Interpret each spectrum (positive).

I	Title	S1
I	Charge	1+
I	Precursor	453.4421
57.070;13 = C4H9+
69.070;7 = C5H9+
71.086;14 = C5H11+
81.070;7 = C6H9+
83.086;7 = C6H11+
85.101;11 = C6H13+
89.060;29
95.086;9 = C7H11+
97.101;6 = C7H13+
101.060;4
109.101;6 = C8H13+
121.102;4 = C9H13+
133.087;10
169.170;36 = C10H21N2+
170.154;100 = C10H20NO+
171.157;9
177.112;4
187.181;30 = C10H23N2O+
197.202;19 = C12H25N2+
198.186;91 = C12H24NO+
199.189;12
215.212;21 = C12H27N2O+
226.217;14 = C14H28NO+
254.249;7 = C16H32NO+ (C12H25NO lost)
281.296;18 = C18H37N2+ (C10H20O2 lost)
282.280;72 = C18H36NO+ (C10H21NO lost)
283.283;13
299.306;17 = C18H39N2O+ (C10H18O lost)
300.309;5
309.327;28 = C20H41N2+ (C8H16O2 lost)
310.311;84 = C20H40NO+ (C8H17NO lost)
311.314;17
327.337;16 = C20H43N2O+ (C8H14O lost)
328.341;5
437.348;4
453.442;17 = precursor
Interpretation: Likely formula C28H56N2O2 ([M+H]+, ion C28H57N2O2+). (p = 0.98). It comes off at 391 s.
Ranked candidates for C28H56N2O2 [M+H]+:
  48% N-[2-(octanoylamino)ethyl]octadecanamide, CCCCCCCCCCCCCCCCCC(=O)NCCNC(=O)CCCCCCC
  3% CCCCCCCCCCCCCCCC(=O)NCCNC(=O)CCCCCCCCC (in silico)
  49% other

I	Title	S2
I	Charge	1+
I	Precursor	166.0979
83.024;4
83.061;6 = C4H7N2+ (C4H5NO lost)
84.045;7 = C4H6NO+ (C4H6N2 lost)
85.040;4
89.060;7
107.061;4
109.076;5 = C6H9N2+ (C2H3NO lost)
121.076;4 = C7H9N2+ (CH3NO lost)
123.092;3
124.087;100 = C6H10N3+ (C2H2O lost)
125.071;24 = C6H9N2O+ (C2H3N lost)
125.083;59
125.090;18
125.973;4
126.067;58 = C5H8N3O+ (C3H4 lost)
127.051;4
148.087;3
149.071;30 = C8H9N2O+ (NH3 lost)
150.056;4
150.067;10 = C7H8N3O+ (CH4 lost)
150.103;4
166.098;32 = precursor
Interpretation: Composition C8H12N3O+; not identified further. (p = 1.00). It comes off at 392 s.

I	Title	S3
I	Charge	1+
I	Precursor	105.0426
58.066;12
64.016;100 = C2H3NNa+ (C2H3N lost)
66.034;18 = C4H4N+ (H2NNa lost)
105.045;3
Interpretation: Composition C4H6N2Na+; not identified further. Class: Azoles. Another ion of the same compound would help confirm this. (p = 0.97). It comes off at 393 s.

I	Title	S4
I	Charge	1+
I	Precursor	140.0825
56.050;12 = C3H6N+ (C3H4N2O lost)
57.021;4
57.045;11 = C2H5N2+ (C4H5NO lost)
58.029;90 = C2H4NO+ (C4H6N2 lost)
58.066;3
59.033;3
59.061;10 = C2H7N2+ (C4H3NO lost)
60.045;4 = C2H6NO+ (C4H4N2 lost)
69.045;3
71.061;3
72.045;13 = C3H6NO+ (C3H4N2 lost)
72.069;4
81.045;4 = C4H5N2+ (C2H5NO lost)
82.065;4 = C5H8N+ (CH2N2O lost)
83.086;5
95.061;7 = C5H7N2+ (CH3NO lost)
97.076;3
98.048;11
98.071;63 = C4H8N3+ (C2H2O lost)
99.055;62 = C4H7N2O+ (C2H3N lost)
99.092;5
100.051;19 = C3H6N3O+ (C3H4 lost)
100.076;4 = C5H10NO+ (CN2 lost)
100.112;12
116.972;7
122.072;21 = C6H8N3+ (H2O lost)
140.082;100 = precursor
Interpretation: Composition C6H10N3O+; not identified further. (p = 0.96). It comes off at 393 s.

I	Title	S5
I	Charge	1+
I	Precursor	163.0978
54.034;9 = C3H4N+ (C5H7N3 lost)
81.045;31 = C4H5N2+ (C4H6N2 lost)
82.053;62
83.024;10
83.061;4
122.072;14 = C6H8N3+ (C2H3N lost)
123.080;30 = C6H9N3+•
124.087;100 = C6H10N3+ (C2HN lost)
163.098;12 = precursor
Interpretation: Composition C8H11N4+; not identified further. (p = 0.94). It comes off at 394 s.

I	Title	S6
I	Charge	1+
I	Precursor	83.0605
55.038;4
56.050;32 = C3H6N+ (HCN lost)
63.952;2
73.950;2
74.060;3
74.097;4
83.061;100 = precursor
Interpretation: Likely formula C4H6N2 ([M+H]+, ion C4H7N2+). Class: Azoles. (p = 0.97). It comes off at 395 s.
Ranked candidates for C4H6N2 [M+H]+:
  55% Fomepizole, Cc1cn[nH]c1
  9% 4-methylimidazole, Cc1cnc[nH]1
  36% other

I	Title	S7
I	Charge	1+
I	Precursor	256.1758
89.060;100 = C4H9O2+ (piece *CCOCCO)
90.063;3
130.087;4
133.086;61 = C6H13O3+ (piece *CCOCCOCCO)
134.090;3
151.097;5 = C6H15O4+ (piece *OCCOCCOCCO)
177.113;8 = C8H17O4+ (piece *CCOCCOCCOCCO)
195.123;4
239.149;62 = C10H23O6+ (NH3 lost)
240.153;8
Interpretation: C10H22O6, seen as [M+NH4]+; assigned to pentaethylene glycol, OCCOCCOCCOCCOCCO. Class: Organooxygen compounds. (p = 0.91). It comes off at 398 s.
Ranked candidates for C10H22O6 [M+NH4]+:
  91% pentaethylene glycol, OCCOCCOCCOCCOCCO
  9% other

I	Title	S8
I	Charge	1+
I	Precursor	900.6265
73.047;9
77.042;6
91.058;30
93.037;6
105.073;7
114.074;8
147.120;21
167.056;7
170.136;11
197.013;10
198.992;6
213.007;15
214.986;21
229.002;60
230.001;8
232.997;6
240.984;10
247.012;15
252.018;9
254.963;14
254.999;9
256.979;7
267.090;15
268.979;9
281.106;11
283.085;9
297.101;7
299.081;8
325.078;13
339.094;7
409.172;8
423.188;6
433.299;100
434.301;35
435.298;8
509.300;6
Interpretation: No confident match or formula. It comes off at 398 s.

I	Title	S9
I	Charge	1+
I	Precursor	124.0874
81.045;1
82.053;16
83.056;3
83.061;6 = C4H7N2+ (C2H3N lost)
84.045;3
107.061;1 = C6H7N2+ (NH3 lost)
124.087;100 = precursor
Interpretation: Composition C6H10N3+; not identified further. (p = 1.00). It comes off at 400 s.

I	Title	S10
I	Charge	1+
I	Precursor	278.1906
58.066;3 = C3H8N+
84.081;8 = C5H10N+ (C15H14 lost)
91.054;35 = C7H7+ (C13H17N lost)
92.058;3
105.070;29 = C8H9+ (C12H15N lost)
106.073;3
117.070;27 = C9H9+ (C11H15N lost)
118.074;3
129.070;3 = C10H9+ (C10H15N lost)
149.024;5
155.086;9 = C12H11+ (C8H13N lost)
178.078;2
179.086;2 = C14H11+ (C6H13N lost)
191.086;12 = C15H11+ (C5H13N lost)
192.090;2
201.047;1
204.094;2
205.102;6 = C16H13+ (C4H11N lost)
206.105;2
218.109;5 = C17H14+•
219.057;12
219.113;2
233.133;40 = C18H17+ (C2H7N lost)
234.136;10
278.191;100 = precursor
Interpretation: Composition C20H24N+; not identified further. Class: Dibenzocycloheptenes. (p = 1.00). It comes off at 402 s.

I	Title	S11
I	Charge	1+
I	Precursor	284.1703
57.070;10 = C4H9+
71.086;4
73.029;80 = C3H5O2+
81.070;4
83.086;3
85.101;3
89.060;100 = C4H9O2+ (C7H17NO5 lost)
90.063;4
95.086;12 = C7H11+ (C4H15NO7 lost)
107.086;3
109.101;5 = C8H13+ (C3H13NO7 lost)
133.087;67 = C6H13O3+ (C5H13NO4 lost)
134.090;9
135.117;4 = C10H15+ (CH11NO7 lost)
151.097;9 = C6H15O4+ (C5H11NO3 lost)
177.113;9 = C8H17O4+ (C3H9NO3 lost)
195.124;3
239.149;71 = C10H23O6+ (CH3NO lost)
240.153;11
242.285;19
243.288;7
244.120;4
251.201;4
267.144;4
Interpretation: Likely formula C11H22O7 ([M+NH4]+, ion C11H26NO7+). Class: Carboxylic acids and derivatives. (p = 0.91). It comes off at 402 s.
Ranked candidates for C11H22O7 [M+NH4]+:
  21% O=COCCOCCOCCOCCOCCO (in silico)
  79% other

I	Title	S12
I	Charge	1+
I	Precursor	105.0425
58.066;7
64.016;100 = C2H3NNa+ (C2H3N lost)
66.034;11 = C4H4N+ (H2NNa lost)
Interpretation: Composition C4H6N2Na+; not identified further. Another ion of the same compound would help confirm this. (p = 0.96). It comes off at 403 s.

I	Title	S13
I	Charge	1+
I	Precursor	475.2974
57.070;23 = C4H9+
251.047;82 = C12H12O4P+
252.051;10
307.110;69 = C16H20O4P+ (C12H24 lost)
308.113;13
363.172;100 = C20H28O4P+ (C8H16 lost)
364.176;25
419.235;15 = C24H36O4P+ (C4H8 lost)
420.239;5
Interpretation: Likely formula C28H43O4P ([M+H]+, ion C28H44O4P+). Class: Organic phosphoric acids and derivatives. (p = 0.90). It comes off at 405 s.
Ranked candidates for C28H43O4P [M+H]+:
  30% bis(2,4-ditert-butylphenyl) hydrogen phosphate, CC(C)(C)c1ccc(OP(=O)(O)Oc2ccc(C(C)(C)C)cc2C(C)(C)C)c(C(C)(C)C)c1
  7% bis(2,6-ditert-butylphenyl) hydrogen phosphate, CC(C)(C)c1cccc(C(C)(C)C)c1OP(=O)(O)Oc1c(C(C)(C)C)cccc1C(C)(C)C
  4% CC(C)(C)CC(C)(C)c1ccc(OP(=O)(O)Oc2ccc(C(C)(C)CC(C)(C)C)cc2)cc1
  3% bis(3,5-ditert-butylphenyl) hydrogen phosphate, CC(C)(C)c1cc(OP(=O)(O)Oc2cc(C(C)(C)C)cc(C(C)(C)C)c2)cc(C(C)(C)C)c1
  56% other

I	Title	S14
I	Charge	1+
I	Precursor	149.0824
67.030;100 = C3H3N2+ (C4H6N2 lost)
68.033;3
68.050;10 = C4H6N+ (C3H3N3 lost)
86.007;3
87.004;33
89.060;5
107.061;4 = C6H7N2+ (CH2N2 lost)
108.056;9 = C5H6N3+ (C2H3N lost)
108.068;11 = C6H8N2+•
109.023;4
109.076;29 = C6H9N2+ (CN2 lost)
110.020;25
110.060;3
110.072;4
110.084;3
111.079;6
113.964;10
122.072;4 = C6H8N3+ (HCN lost)
131.975;6
133.077;3
149.083;38 = precursor
Interpretation: Composition C7H9N4+; not identified further. (p = 0.99). It comes off at 407 s.
Ranked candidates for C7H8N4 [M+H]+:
  7% (2,6-dimethylpyrimidin-4-yl)cyanamide, Cc1cc(NC#N)nc(C)n1
  3% 5,7-dimethyl-[1,2,4]triazolo[1,5-a]pyrimidine, Cc1cc(C)n2ncnc2n1
  90% other

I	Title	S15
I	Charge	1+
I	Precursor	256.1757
89.060;100 = C4H9O2+ (piece *CCOCCO)
90.063;4
130.087;4
133.086;63 = C6H13O3+ (piece *CCOCCOCCO)
134.090;4
151.097;5 = C6H15O4+ (piece *OCCOCCOCCO)
177.113;8 = C8H17O4+ (piece *CCOCCOCCOCCO)
195.124;4
239.149;58 = C10H23O6+ (NH3 lost)
240.153;8
Interpretation: C10H22O6, seen as [M+NH4]+; assigned to pentaethylene glycol, OCCOCCOCCOCCOCCO. Class: Organooxygen compounds. (p = 0.91). It comes off at 409 s.
Ranked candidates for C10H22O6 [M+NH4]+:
  91% pentaethylene glycol, OCCOCCOCCOCCOCCO
  9% other

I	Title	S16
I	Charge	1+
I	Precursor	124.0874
82.053;13
83.056;2
83.061;6 = C4H7N2+ (C2H3N lost)
84.045;3
107.061;1 = C6H7N2+ (NH3 lost)
124.087;100 = precursor
Interpretation: Composition C6H10N3+; not identified further. May be an in-source fragment. (p = 0.99). It comes off at 411 s.

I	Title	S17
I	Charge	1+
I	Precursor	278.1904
58.066;4 = C3H8N+
84.081;9 = C5H10N+ (C15H14 lost)
91.054;36 = C7H7+ (C13H17N lost)
92.058;3
95.086;1
105.070;29 = C8H9+ (C12H15N lost)
106.074;3
117.070;26 = C9H9+ (C11H15N lost)
118.074;3
129.070;2 = C10H9+ (C10H15N lost)
141.070;1
149.024;2
155.086;8 = C12H11+ (C8H13N lost)
156.089;1
178.078;2
179.087;3 = C14H11+ (C6H13N lost)
191.086;14 = C15H11+ (C5H13N lost)
192.089;1
193.102;2 = C15H13+ (C5H11N lost)
205.102;5 = C16H13+ (C4H11N lost)
207.117;2 = C16H15+ (C4H9N lost)
218.109;6 = C17H14+•
219.057;5
233.133;40 = C18H17+ (C2H7N lost)
234.136;10
278.191;100 = precursor
Interpretation: Composition C20H24N+; not identified further. Class: Dibenzocycloheptenes. (p = 1.00). It comes off at 413 s.

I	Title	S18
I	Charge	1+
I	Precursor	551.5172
277.264;5 = C18H33N2+
278.248;15 = C18H32NO+
279.280;8 = C18H35N2+
280.264;28 = C18H34NO+
281.296;21 = C18H37N2+
282.280;100 = C18H36NO+
283.283;11
295.275;21 = C18H35N2O+
296.259;26 = C18H34NO2+
296.278;4
297.263;6
297.290;6 = C18H37N2O+
299.306;27 = C18H39N2O+
313.285;7 = C18H37N2O2+
533.507;5 = C34H65N2O2+ (H2O lost)
535.522;10
551.517;9 = precursor
Interpretation: C34H67N2O3+ fits the precursor and fragments; [M+H]+ of C34H66N2O3. Structure not assigned. It comes off at 413 s.

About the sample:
Instrument: Q-Exactive
This injection: run type: blank
Study: assorted dataset
